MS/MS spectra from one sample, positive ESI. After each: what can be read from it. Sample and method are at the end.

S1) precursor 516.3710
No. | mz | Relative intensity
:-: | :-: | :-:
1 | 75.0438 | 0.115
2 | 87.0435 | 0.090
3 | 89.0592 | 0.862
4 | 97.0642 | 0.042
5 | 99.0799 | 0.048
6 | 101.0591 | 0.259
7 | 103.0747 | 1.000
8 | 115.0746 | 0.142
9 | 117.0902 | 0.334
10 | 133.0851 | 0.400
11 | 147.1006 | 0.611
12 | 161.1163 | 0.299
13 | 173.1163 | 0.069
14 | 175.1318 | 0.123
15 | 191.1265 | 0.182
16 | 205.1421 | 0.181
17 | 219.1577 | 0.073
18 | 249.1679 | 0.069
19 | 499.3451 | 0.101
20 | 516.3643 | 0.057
C24H54NO10+; most likely C24H50O10 as [M+NH4]+. No structure assigned. Class: Organooxygen compounds. tR 6.3 min.
Annotated peaks: 499.3451 C24H51O10+; 249.1679 C12H25O5+; 219.1577 C11H23O4+; 205.1421 C10H21O4+; 191.1265 C9H19O4+; 175.1318 C9H19O3+; 173.1163 C9H17O3+; 161.1163 C8H17O3+; 147.1006 C7H15O3+; 133.0851 C6H13O3+; 117.0902 C6H13O2+; 115.0746 C6H11O2+; 103.0747 C5H11O2+; 101.0591 C5H9O2+; 99.0799 C6H11O+; 97.0642 C6H9O+; 89.0592 C4H9O2+; 87.0435 C4H7O2+; 75.0438 C3H7O2+

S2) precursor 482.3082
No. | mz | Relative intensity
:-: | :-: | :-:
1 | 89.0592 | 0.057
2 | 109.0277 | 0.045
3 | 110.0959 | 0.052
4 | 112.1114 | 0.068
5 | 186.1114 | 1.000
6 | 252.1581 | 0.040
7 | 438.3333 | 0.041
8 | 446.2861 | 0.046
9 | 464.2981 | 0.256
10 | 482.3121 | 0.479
The ion is C26H44NO7+. tR 6.4 min.
Annotated peaks: 482.3121 precursor; 464.2981 C26H42NO6+; 446.2861 C26H40NO5+; 252.1581 C14H22NO3+; 186.1114 C9H16NO3+; 112.1114 C7H14N+; 110.0959 C7H12N+; 109.0277 C6H5O2+

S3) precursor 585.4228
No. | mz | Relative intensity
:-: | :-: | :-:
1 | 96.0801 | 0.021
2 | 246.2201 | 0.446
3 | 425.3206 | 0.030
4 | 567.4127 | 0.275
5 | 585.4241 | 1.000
The ion is C35H57N2O5+. tR 6.4 min.
Annotated peaks: 585.4241 precursor; 567.4127 C35H55N2O4+; 246.2201 C17H28N+; 96.0801 C6H10N+

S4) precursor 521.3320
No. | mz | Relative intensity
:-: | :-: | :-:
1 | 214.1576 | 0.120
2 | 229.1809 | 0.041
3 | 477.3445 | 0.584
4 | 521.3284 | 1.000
Not annotated. tR 6.4 min.

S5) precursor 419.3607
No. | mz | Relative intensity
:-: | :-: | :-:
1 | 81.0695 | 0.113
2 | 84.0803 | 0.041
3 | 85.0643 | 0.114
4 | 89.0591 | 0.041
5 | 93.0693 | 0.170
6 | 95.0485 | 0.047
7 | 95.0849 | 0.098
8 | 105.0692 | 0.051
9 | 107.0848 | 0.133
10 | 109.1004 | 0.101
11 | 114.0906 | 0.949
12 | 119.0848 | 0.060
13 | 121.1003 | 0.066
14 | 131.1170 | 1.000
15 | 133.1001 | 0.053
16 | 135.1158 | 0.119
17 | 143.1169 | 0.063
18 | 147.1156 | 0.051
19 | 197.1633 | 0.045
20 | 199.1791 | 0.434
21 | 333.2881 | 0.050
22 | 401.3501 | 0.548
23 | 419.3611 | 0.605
C26H47N2O2+; most likely C26H46N2O2 as [M+H]+. No structure assigned. tR 6.5 min.
Annotated peaks: 419.3611 precursor; 401.3501 C26H45N2O+; 333.2881 C21H37N2O+; 199.1791 C11H23N2O+; 197.1633 C11H21N2O+; 147.1156 C11H15+; 143.1169 C7H15N2O+; 135.1158 C10H15+; 133.1001 C10H13+; 131.1170 C6H15N2O+; 121.1003 C9H13+; 119.0848 C9H11+; 114.0906 C6H12NO+; 109.1004 C8H13+; 107.0848 C8H11+; 105.0692 C8H9+; 95.0849 C7H11+; 95.0485 C6H7O+; 93.0693 C7H9+; 85.0643 C5H9O+; 84.0803 C5H10N+; 81.0695 C6H9+

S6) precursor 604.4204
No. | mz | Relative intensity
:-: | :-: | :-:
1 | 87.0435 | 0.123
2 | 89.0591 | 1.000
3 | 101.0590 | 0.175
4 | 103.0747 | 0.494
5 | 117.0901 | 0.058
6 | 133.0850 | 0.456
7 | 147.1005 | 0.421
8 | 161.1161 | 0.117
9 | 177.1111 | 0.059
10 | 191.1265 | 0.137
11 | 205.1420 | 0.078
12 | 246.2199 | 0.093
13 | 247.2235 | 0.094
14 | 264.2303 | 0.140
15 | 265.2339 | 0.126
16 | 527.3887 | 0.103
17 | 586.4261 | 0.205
C28H62NO12+; most likely C28H58O12 as [M+NH4]+. No structure assigned. tR 6.5 min.
Annotated peaks: 264.2303 C17H30NO+; 246.2199 C17H28N+; 205.1420 C10H21O4+; 191.1265 C9H19O4+; 177.1111 C8H17O4+; 161.1161 C8H17O3+; 147.1005 C7H15O3+; 133.0850 C6H13O3+; 117.0901 C6H13O2+; 103.0747 C5H11O2+; 101.0590 C5H9O2+; 89.0591 C4H9O2+; 87.0435 C4H7O2+

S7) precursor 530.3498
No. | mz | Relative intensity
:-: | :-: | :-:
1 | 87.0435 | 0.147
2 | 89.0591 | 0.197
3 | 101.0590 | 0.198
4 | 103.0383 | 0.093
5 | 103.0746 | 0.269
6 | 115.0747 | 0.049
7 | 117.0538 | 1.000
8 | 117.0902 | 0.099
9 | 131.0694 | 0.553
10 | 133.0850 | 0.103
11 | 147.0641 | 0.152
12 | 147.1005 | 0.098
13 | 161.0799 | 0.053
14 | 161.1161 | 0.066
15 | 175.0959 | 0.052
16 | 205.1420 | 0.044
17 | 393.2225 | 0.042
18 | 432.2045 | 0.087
C24H52NO11+; most likely C24H48O11 as [M+NH4]+. No structure assigned. Class: Carboxylic acids and derivatives. tR 6.5 min.
Structure candidates for C24H48O11 [M+NH4]+, most likely first: COCCOCCOCCOCCOCCOCCOCCOCCOCCC(=O)OC(C)(C)C (0.09); CCCCOCCOCCOCCOCCOCCOCCOCCOCCOCCC(=O)OC (0.05); not listed (0.86)
Annotated peaks: 205.1420 C10H21O4+; 175.0959 C8H15O4+; 161.1161 C8H17O3+; 161.0799 C7H13O4+; 147.1005 C7H15O3+; 147.0641 C6H11O4+; 133.0850 C6H13O3+; 131.0694 C6H11O3+; 117.0902 C6H13O2+; 117.0538 C5H9O3+; 115.0747 C6H11O2+; 103.0746 C5H11O2+; 103.0383 C4H7O3+; 101.0590 C5H9O2+; 89.0591 C4H9O2+; 87.0435 C4H7O2+

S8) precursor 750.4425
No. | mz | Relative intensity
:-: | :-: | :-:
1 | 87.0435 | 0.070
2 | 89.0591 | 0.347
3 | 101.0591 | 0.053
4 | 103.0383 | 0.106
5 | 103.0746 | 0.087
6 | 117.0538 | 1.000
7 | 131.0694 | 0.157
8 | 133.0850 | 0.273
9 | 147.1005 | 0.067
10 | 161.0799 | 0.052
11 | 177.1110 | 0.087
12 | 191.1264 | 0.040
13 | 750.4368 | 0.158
C33H68NO17+; most likely C33H64O17 as [M+NH4]+. No structure assigned. Class: Carboxylic acids and derivatives. tR 6.5 min.
Structure candidates for C33H64O17 [M+NH4]+, most likely first: COC(=O)COCCOCCOCCOCCOCCOCCOCCOCCOCCOCCOCCOCCOCC(=O)OC(C)(C)C (0.04); CC(C)(C)OC(=O)COCCOCCOCCOCCOCCOCCOCCOCCOCCOCCOCCOCCOCCC(=O)O (0.04); CCOC(=O)CCOCCOCCOCCOCCOCCOCCOCCOCCOCCOCCOCCOCCOCCC(=O)OC (0.04); not listed (0.88)
Annotated peaks: 750.4368 precursor; 191.1264 C9H19O4+; 177.1110 C8H17O4+; 161.0799 C7H13O4+; 147.1005 C7H15O3+; 133.0850 C6H13O3+; 131.0694 C6H11O3+; 117.0538 C5H9O3+; 103.0746 C5H11O2+; 103.0383 C4H7O3+; 101.0591 C5H9O2+; 89.0591 C4H9O2+; 87.0435 C4H7O2+

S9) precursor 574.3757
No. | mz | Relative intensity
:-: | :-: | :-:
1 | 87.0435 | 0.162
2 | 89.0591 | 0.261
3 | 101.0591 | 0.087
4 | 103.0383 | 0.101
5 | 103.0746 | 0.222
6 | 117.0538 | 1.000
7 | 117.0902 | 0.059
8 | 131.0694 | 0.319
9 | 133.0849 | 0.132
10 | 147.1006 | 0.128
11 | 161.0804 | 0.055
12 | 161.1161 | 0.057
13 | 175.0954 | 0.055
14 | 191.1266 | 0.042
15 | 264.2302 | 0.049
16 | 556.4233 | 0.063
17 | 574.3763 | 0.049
C26H56NO12+; most likely C26H52O12 as [M+NH4]+. No structure assigned. tR 6.6 min.
Structure candidates for C26H52O12 [M+NH4]+, most likely first: COCCOCCOCCOCCOCCOCCOCCOCCOCCOCCC(=O)OC(C)(C)C (0.07); CCOCCOCCOCCOCCOCCOCCOCCOCCOCCOCC(=O)OC(C)(C)C (0.05); CCCCOCCOCCOCCOCCOCCOCCOCCOCCOCCOCCC(=O)OC (0.04); not listed (0.84)
Annotated peaks: 574.3763 precursor; 264.2302 C17H30NO+; 191.1266 C9H19O4+; 175.0954 C8H15O4+; 161.1161 C8H17O3+; 161.0804 C7H13O4+; 147.1006 C7H15O3+; 133.0849 C6H13O3+; 131.0694 C6H11O3+; 117.0902 C6H13O2+; 117.0538 C5H9O3+; 103.0746 C5H11O2+; 103.0383 C4H7O3+; 101.0591 C5H9O2+; 89.0591 C4H9O2+; 87.0435 C4H7O2+

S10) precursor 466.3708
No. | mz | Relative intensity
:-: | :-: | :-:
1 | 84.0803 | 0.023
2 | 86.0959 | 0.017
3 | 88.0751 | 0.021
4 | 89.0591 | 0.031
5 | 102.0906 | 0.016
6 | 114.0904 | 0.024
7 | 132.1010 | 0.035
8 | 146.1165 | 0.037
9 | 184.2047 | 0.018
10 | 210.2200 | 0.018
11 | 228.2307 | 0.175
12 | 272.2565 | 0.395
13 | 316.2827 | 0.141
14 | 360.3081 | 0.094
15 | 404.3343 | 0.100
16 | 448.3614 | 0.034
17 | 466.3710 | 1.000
Tentative composition C24H52NO7+. tR 6.6 min.
Annotated peaks: 466.3710 precursor; 448.3614 C24H50NO6+; 404.3343 C22H46NO5+; 360.3081 C20H42NO4+; 316.2827 C18H38NO3+; 272.2565 C16H34NO2+; 228.2307 C14H30NO+; 210.2200 C14H28N+; 184.2047 C12H26N+; 146.1165 C7H16NO2+; 132.1010 C6H14NO2+; 114.0904 C6H12NO+; 102.0906 C5H12NO+; 88.0751 C4H10NO+; 86.0959 C5H12N+; 84.0803 C5H10N+

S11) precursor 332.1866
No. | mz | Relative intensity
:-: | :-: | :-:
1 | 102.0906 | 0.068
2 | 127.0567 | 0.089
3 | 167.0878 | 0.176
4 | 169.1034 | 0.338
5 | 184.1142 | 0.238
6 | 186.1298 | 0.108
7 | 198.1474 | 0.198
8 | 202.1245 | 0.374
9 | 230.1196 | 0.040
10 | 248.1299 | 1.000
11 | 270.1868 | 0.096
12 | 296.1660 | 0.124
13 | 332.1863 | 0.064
C16H30NO4S+; most likely C16H29NO4S as [M+H]+. No structure assigned. tR 6.7 min.
Annotated peaks: 332.1863 precursor; 296.1660 C16H26NO2S+; 270.1868 C15H28NOS+; 248.1299 C11H22NO3S+; 230.1196 C11H20NO2S+; 202.1245 C10H20NOS+; 198.1474 C11H20NO2+; 186.1298 C10H20NS+; 184.1142 C10H18NS+; 169.1034 C10H17S+; 167.0878 C10H15S+; 127.0567 C7H11S+; 102.0906 C5H12NO+

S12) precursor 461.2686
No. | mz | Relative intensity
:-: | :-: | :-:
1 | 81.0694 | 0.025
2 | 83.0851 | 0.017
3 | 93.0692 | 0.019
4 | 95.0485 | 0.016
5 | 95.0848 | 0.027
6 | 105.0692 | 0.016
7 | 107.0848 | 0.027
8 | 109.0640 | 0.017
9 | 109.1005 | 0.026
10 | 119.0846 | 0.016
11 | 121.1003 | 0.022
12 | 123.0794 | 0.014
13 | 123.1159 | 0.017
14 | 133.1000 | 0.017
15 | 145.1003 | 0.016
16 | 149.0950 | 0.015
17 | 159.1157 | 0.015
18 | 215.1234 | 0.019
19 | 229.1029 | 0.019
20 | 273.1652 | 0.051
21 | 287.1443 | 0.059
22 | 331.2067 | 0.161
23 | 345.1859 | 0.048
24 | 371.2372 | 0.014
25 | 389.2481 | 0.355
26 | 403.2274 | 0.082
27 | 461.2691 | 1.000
C21H42NaO9+; most likely C21H42O9 as [M+Na]+. No structure assigned. Class: Organooxygen compounds. Another ion of the same compound would help confirm this. tR 6.7 min.
Annotated peaks: 461.2691 precursor; 403.2274 C18H36NaO8+; 389.2481 C18H38NaO7+; 371.2372 C18H36NaO6+; 345.1859 C15H30NaO7+; 331.2067 C15H32NaO6+; 287.1443 C12H24NaO6+; 273.1652 C12H26NaO5+; 229.1029 C9H18NaO5+; 215.1234 C9H20NaO4+; 159.1157 C12H15+; 149.0950 C10H13O+; 145.1003 C11H13+; 133.1000 C10H13+; 123.1159 C9H15+; 123.0794 C8H11O+; 121.1003 C9H13+; 119.0846 C9H11+; 109.1005 C8H13+; 109.0640 C7H9O+; 107.0848 C8H11+; 105.0692 C8H9+; 95.0848 C7H11+; 95.0485 C6H7O+; 93.0692 C7H9+; 83.0851 C6H11+; 81.0694 C6H9+

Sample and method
Source given for the study: environmental samples
MS platform: Q Exactive
Material: sea spray aerosol
Time: time point B
Bloom: 2
Setting: BEAST 2018 mesocosm experiment
Study: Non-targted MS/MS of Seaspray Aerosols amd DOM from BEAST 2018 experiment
